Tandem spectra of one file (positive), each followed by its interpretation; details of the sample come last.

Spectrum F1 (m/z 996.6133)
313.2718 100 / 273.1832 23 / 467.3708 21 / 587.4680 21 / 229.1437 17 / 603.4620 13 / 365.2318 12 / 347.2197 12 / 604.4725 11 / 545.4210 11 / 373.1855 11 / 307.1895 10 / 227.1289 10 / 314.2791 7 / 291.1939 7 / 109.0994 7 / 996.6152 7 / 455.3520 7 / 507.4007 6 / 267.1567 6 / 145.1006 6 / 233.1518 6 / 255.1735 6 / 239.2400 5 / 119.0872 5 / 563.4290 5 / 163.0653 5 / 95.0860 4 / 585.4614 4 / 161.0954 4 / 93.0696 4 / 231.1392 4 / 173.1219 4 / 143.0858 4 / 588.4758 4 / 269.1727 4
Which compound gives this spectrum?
Not annotated. Observed at 10.1 min.

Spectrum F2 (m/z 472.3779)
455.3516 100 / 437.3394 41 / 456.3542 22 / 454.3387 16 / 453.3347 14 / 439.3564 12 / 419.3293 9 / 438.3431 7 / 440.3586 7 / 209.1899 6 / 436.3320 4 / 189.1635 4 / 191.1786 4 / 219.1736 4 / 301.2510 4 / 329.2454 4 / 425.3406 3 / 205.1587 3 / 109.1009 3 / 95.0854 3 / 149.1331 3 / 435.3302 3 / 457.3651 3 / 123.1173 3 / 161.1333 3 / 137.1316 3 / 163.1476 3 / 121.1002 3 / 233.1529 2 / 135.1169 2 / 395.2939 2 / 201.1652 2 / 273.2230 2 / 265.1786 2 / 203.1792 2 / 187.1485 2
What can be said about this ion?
Likely formula C30H46O3 ([M+NH4]+, ion C30H50NO3+). Estimated probability 0.95. Observed at 10.0 min.
Assigned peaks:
- 209.1899 = C14H25O+
- 419.3293 = C30H43O+ loss of 2 H2O + NH3
- 437.3394 = C30H45O2+ loss of H2O + NH3
- 455.3516 = C30H47O3+ loss of NH3

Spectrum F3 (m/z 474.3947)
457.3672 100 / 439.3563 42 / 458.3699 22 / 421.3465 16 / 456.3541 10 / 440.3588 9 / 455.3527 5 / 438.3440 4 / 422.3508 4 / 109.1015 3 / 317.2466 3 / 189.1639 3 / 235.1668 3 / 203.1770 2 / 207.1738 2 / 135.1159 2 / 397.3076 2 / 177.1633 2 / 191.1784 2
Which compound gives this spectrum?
Likely formula C30H48O3 ([M+NH4]+, ion C30H52NO3+). Estimated probability 0.96. Observed at 9.9 min.
Assigned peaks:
- 421.3465 = C30H45O+ loss of 2 H2O + NH3
- 439.3563 = C30H47O2+ loss of H2O + NH3
- 457.3672 = C30H49O3+ loss of NH3

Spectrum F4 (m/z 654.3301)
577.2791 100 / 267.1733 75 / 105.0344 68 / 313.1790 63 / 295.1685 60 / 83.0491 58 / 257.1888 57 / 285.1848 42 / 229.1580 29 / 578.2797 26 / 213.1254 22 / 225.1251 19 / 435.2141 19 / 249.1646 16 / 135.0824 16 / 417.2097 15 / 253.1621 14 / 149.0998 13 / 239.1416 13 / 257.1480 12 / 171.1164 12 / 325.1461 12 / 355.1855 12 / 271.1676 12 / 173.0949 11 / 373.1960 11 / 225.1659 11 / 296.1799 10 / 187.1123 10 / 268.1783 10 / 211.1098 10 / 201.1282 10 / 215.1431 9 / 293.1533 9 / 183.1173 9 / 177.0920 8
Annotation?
Likely formula C36H44O10 ([M+NH4]+, ion C36H48NO10+). Likely class: Prenol lipids. Estimated probability 0.94. Observed at 9.8 min.
Assigned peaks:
- 83.0491 = C5H7O+
- 105.0344 = C7H5O+
- 171.1164 = C13H15+
- 177.0920 = C11H13O2+
- 183.1173 = C14H15+
- 187.1123 = C13H15O+
- 201.1282 = C14H17O+
- 215.1431 = C15H19O+
- 229.1580 = C16H21O+
- 239.1416 = C17H19O+
- 249.1646 = C19H21+
- 257.1888 = C18H25O+
- 267.1733 = C19H23O+
- 271.1676 = C18H23O2+
- 285.1848 = C19H25O2+
- 293.1533 = C20H21O2+
- 295.1685 = C20H23O2+
- 313.1790 = C20H25O3+
- 325.1461 = C23H19NO+•
- 417.2097 = C20H33O9+
- 435.2141 = C27H31O5+
- 577.2791 = C34H41O8+ loss of C2H7NO2

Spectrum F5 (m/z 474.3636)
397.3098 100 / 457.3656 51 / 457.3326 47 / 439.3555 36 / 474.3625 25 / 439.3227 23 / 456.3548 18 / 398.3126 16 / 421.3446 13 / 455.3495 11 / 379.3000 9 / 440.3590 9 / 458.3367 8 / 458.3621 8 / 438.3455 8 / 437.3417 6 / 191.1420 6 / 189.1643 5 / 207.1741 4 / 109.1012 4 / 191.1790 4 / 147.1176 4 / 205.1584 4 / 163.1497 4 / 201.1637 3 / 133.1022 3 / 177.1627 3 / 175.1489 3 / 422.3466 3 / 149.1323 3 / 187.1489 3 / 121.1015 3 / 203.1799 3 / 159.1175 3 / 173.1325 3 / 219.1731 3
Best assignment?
Unknown. Observed at 9.4 min.

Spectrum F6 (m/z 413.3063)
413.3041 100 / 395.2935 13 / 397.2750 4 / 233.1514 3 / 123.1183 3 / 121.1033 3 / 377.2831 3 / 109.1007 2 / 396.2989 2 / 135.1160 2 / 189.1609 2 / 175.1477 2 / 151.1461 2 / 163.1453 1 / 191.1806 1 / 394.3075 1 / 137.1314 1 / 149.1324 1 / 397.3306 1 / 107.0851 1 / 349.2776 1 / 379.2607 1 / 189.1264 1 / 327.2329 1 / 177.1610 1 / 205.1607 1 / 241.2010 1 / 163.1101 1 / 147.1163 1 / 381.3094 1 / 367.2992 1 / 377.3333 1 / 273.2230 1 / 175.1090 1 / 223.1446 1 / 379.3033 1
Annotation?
The ion is C27H41O3+. Estimated probability 0.97. Observed at 9.5 min.
Assigned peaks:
- 107.0851 = C8H11+
- 109.1007 = C8H13+
- 147.1163 = C11H15+
- 189.1264 = C13H17O+
- 327.2329 = C22H31O2+ loss of C5H10O
- 367.2992 = C26H39O+ loss of CH2O2
- 377.2831 = C27H37O+ loss of 2 H2O
- 395.2935 = C27H39O2+ loss of H2O
- 397.2750 = C26H37O3+ loss of CH4
- 413.3041 = precursor

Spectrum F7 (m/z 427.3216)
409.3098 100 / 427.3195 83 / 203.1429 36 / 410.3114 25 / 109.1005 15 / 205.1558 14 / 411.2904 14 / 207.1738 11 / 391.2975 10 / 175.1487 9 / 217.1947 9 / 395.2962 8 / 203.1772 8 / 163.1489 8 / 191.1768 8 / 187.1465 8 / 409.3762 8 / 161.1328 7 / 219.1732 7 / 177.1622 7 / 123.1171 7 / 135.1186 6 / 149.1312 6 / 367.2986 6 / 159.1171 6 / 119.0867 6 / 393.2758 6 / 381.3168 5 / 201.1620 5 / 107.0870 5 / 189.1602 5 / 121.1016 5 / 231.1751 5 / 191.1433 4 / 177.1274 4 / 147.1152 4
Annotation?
The ion is C28H43O3+. Estimated probability 0.96. Observed at 9.5 min.
Assigned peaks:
- 109.1005 = C8H13+
- 159.1171 = C12H15+
- 177.1274 = C12H17O+
- 191.1433 = C13H19O+
- 203.1429 = C14H19O+
- 207.1738 = C14H23O+
- 217.1947 = C16H25+
- 219.1732 = C15H23O+
- 231.1751 = C16H23O+
- 367.2986 = C26H39O+ loss of C2H4O2
- 381.3168 = C27H41O+ loss of CH2O2
- 391.2975 = C28H39O+ loss of 2 H2O
- 395.2962 = C27H39O2+ loss of CH4O
- 409.3098 = C28H41O2+ loss of H2O
- 411.2904 = C27H39O3+ loss of CH4
- 427.3195 = precursor

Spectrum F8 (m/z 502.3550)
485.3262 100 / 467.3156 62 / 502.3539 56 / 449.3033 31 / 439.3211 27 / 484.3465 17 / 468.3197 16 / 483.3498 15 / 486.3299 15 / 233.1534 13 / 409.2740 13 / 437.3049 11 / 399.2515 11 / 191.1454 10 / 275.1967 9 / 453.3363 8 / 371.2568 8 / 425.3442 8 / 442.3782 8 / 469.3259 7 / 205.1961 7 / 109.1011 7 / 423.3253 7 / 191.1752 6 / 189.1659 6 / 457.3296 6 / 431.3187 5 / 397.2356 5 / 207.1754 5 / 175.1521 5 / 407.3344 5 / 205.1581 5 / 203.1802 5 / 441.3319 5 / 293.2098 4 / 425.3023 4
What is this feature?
The ion is C30H48NO5+. Estimated probability 0.96. Observed at 9.9 min.
Assigned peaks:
- 109.1011 = C8H13+
- 205.1581 = C14H21O+
- 205.1961 = C15H25+
- 207.1754 = C14H23O+
- 233.1534 = C15H21O2+
- 293.2098 = C18H29O3+
- 371.2568 = C24H35O3+
- 399.2515 = C25H35O4+
- 409.2740 = C27H37O3+ loss of C3H11NO2
- 423.3253 = C29H43O2+ loss of CH5NO3
- 437.3049 = C29H41O3+ loss of CH7NO2
- 439.3211 = C29H43O3+ loss of CH5NO2
- 449.3033 = C30H41O3+ loss of 2 H2O + NH3
- 457.3296 = C29H45O4+ loss of CH3NO
- 467.3156 = C30H43O4+ loss of H2O + NH3
- 485.3262 = C30H45O5+ loss of NH3
- 502.3539 = precursor

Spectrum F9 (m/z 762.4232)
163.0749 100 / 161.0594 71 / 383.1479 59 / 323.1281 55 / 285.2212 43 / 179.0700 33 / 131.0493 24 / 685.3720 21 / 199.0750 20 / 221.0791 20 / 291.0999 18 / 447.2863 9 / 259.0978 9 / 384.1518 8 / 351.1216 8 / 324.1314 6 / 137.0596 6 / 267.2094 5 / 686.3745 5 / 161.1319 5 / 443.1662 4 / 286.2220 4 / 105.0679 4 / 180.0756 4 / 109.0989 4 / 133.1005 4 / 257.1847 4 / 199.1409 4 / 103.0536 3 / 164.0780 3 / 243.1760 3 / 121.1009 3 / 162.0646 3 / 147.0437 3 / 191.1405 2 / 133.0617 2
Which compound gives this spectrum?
No confident match or formula. Observed at 9.9 min.

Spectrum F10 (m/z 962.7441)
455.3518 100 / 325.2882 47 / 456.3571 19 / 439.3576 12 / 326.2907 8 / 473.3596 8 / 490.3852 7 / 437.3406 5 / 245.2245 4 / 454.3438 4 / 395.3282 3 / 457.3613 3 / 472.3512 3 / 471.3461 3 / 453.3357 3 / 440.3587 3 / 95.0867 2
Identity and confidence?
Unassigned. Observed at 9.8 min.

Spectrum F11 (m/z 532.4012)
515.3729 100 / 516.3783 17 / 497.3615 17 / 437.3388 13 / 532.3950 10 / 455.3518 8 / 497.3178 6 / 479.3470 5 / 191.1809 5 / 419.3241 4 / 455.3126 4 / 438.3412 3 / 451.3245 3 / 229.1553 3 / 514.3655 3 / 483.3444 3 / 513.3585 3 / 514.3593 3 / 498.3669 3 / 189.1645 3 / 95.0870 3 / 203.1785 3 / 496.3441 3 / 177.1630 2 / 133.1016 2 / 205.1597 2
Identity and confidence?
The ion is C32H54NO5+. Estimated probability 0.95. Observed at 10.0 min.
Assigned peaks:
- 437.3388 = C30H45O2+ loss of C2H9NO3
- 455.3518 = C30H47O3+ loss of C2H7NO2
- 497.3615 = C32H49O4+ loss of H2O + NH3
- 515.3729 = C32H51O5+ loss of NH3
- 532.3950 = precursor

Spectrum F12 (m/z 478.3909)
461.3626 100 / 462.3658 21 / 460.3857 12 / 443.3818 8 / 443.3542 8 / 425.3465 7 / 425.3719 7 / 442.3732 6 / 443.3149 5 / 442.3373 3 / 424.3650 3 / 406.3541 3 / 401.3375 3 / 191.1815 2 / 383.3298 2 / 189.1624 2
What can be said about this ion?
The ion is C29H52NO4+. Estimated probability 0.95. Observed at 9.7 min.
Assigned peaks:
- 443.3542 = C29H47O3+ loss of H2O + NH3
- 461.3626 = C29H49O4+ loss of NH3

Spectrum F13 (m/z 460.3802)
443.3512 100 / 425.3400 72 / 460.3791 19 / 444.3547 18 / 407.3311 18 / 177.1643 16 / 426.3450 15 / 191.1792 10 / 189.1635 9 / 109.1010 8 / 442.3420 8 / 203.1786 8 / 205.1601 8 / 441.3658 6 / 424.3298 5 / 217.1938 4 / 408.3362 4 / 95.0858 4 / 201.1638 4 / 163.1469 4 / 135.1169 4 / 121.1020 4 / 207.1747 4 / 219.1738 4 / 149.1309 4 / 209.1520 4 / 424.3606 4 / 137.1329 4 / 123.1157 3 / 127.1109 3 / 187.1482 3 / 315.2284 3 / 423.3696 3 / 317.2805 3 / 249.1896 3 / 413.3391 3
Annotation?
The ion is C29H50NO3+. Estimated probability 1.00. Observed at 10.0 min.
Assigned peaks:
- 95.0858 = C7H11+
- 109.1010 = C8H13+
- 177.1643 = C13H21+
- 201.1638 = C15H21+
- 217.1938 = C16H25+
- 407.3311 = C29H43O+ loss of 2 H2O + NH3
- 425.3400 = C29H45O2+ loss of H2O + NH3
- 443.3512 = C29H47O3+ loss of NH3
- 460.3791 = precursor

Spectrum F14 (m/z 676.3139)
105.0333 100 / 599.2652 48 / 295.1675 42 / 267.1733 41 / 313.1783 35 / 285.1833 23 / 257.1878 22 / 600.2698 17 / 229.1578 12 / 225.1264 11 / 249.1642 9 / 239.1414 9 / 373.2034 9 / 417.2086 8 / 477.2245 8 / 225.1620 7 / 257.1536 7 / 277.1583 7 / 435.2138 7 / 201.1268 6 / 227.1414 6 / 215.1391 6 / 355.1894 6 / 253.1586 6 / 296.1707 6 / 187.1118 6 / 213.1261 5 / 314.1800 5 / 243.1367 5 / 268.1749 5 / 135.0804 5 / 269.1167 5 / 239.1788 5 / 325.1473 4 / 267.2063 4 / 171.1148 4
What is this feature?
Likely formula C38H42O10 ([M+NH4]+, ion C38H46NO10+). Estimated probability 0.94. Observed at 9.4 min.
Assigned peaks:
- 105.0333 = C7H5O+
- 135.0804 = C9H11O+
- 187.1118 = C13H15O+
- 201.1268 = C14H17O+
- 213.1261 = C15H17O+
- 225.1264 = C16H17O+
- 229.1578 = C16H21O+
- 239.1788 = C18H23+
- 243.1367 = C16H19O2+
- 249.1642 = C19H21+
- 253.1586 = C18H21O+
- 257.1536 = C17H21O2+
- 267.1733 = C19H23O+
- 269.1167 = C17H17O3+
- 277.1583 = C20H21O+
- 285.1833 = C19H25O2+
- 295.1675 = C20H23O2+
- 313.1783 = C20H25O3+
- 325.1473 = C13H25O9+
- 355.1894 = C22H27O4+
- 477.2245 = C29H33O6+
- 599.2652 = C36H39O8+ loss of C2H7NO2

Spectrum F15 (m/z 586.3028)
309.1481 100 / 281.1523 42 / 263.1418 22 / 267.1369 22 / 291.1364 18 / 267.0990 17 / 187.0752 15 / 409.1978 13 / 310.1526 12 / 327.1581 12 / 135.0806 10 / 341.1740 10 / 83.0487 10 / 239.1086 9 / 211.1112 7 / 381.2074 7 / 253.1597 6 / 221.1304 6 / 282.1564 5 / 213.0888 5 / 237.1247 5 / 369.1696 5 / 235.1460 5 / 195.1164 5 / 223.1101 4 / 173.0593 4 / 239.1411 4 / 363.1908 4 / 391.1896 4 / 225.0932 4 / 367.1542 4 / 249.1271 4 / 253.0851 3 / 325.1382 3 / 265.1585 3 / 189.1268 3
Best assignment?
Not annotated. Observed at 9.4 min.

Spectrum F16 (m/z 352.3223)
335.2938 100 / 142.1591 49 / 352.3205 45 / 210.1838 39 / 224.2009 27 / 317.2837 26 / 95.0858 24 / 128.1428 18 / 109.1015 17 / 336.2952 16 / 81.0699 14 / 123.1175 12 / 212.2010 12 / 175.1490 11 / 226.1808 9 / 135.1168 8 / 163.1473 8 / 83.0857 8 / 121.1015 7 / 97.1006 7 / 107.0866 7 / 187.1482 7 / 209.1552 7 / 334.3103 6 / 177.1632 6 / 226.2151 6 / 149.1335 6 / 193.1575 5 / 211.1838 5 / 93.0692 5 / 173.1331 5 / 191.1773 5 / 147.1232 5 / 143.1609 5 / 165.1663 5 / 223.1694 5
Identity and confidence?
The ion is C22H42NO2+. Estimated probability 0.95. Observed at 9.4 min.
Assigned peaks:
- 81.0699 = C6H9+
- 83.0857 = C6H11+
- 93.0692 = C7H9+
- 95.0858 = C7H11+
- 97.1006 = C7H13+
- 109.1015 = C8H13+
- 128.1428 = C8H18N+
- 142.1591 = C9H20N+
- 173.1331 = C13H17+
- 177.1632 = C13H21+
- 187.1482 = C14H19+
- 193.1575 = C13H21O+
- 212.2010 = C13H26NO+
- 223.1694 = C14H23O2+
- 224.2009 = C14H26NO+
- 226.1808 = C13H24NO2+
- 226.2151 = C14H28NO+
- 317.2837 = C22H37O+ loss of H2O + NH3
- 334.3103 = C22H40NO+ loss of H2O
- 335.2938 = C22H39O2+ loss of NH3
- 352.3205 = precursor

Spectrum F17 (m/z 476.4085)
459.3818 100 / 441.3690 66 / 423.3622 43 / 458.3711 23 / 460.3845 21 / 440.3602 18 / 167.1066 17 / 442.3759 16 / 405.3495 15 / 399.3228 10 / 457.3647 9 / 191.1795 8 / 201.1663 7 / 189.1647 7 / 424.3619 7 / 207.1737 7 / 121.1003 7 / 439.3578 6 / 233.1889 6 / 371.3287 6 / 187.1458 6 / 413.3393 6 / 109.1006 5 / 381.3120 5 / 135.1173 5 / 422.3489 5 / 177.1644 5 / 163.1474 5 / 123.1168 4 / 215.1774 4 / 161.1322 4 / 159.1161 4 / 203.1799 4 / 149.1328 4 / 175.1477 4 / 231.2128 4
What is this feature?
Likely formula C30H50O3 ([M+NH4]+, ion C30H54NO3+). Estimated probability 0.96. Observed at 9.8 min.
Assigned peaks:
- 109.1006 = C8H13+
- 159.1161 = C12H15+
- 167.1066 = C10H15O2+
- 177.1644 = C13H21+
- 207.1737 = C14H23O+
- 233.1889 = C16H25O+
- 371.3287 = C26H43O+
- 405.3495 = C30H45+ loss of H9NO3
- 413.3393 = C28H45O2+ loss of C2H9NO
- 423.3622 = C30H47O+ loss of 2 H2O + NH3
- 459.3818 = C30H51O3+ loss of NH3

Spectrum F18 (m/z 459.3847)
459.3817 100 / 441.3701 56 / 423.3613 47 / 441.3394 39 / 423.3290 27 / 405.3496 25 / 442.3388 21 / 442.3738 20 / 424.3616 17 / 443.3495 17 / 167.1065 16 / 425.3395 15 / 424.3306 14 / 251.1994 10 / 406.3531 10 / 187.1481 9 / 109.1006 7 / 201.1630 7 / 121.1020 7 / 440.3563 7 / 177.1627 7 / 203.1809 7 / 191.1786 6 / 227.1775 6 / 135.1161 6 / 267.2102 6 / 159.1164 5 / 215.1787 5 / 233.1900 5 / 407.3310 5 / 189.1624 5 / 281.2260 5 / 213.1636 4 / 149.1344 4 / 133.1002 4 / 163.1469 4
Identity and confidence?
The ion is C30H51O3+. Estimated probability 0.99. Observed at 9.7 min.
Structure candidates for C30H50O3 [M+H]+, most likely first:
- soyasapogenol B, CC1(C)CC(O)C2(C)CCC3(C)C(=CCC4C5(C)CCC(O)C(C)(CO)C5CCC43C)C2C1: 0.20
- Primulagenin A, CC1(C)CCC2(CO)C(O)CC3(C)C(=CCC4C5(C)CCC(O)C(C)(C)C5CCC43C)C2C1: 0.09
- 12-Ursene-3,16,22-triol, CC1CC(O)C2(C)C(O)CC3(C)C(=CCC4C5(C)CCC(O)C(C)(C)C5CCC43C)C2C1C: 0.06
- other: 0.65
Assigned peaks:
- 109.1006 = C8H13+
- 159.1164 = C12H15+
- 167.1065 = C10H15O2+
- 177.1627 = C13H21+
- 187.1481 = C14H19+
- 201.1630 = C15H21+
- 213.1636 = C16H21+
- 215.1787 = C16H23+
- 233.1900 = C16H25O+
- 251.1994 = C16H27O2+
- 405.3496 = C30H45+ loss of 3 H2O
- 407.3310 = C29H43O+ loss of CH8O2
- 423.3613 = C30H47O+ loss of 2 H2O
- 425.3395 = C29H45O2+ loss of CH6O
- 441.3701 = C30H49O2+ loss of H2O
- 443.3495 = C29H47O3+ loss of CH4
- 459.3817 = precursor

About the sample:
Source given for the study: eudicotyledons
Acquired on: Maxis II q-TOF
Preparation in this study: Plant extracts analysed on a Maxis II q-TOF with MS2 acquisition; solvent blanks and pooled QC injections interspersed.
Project: Various plant parts
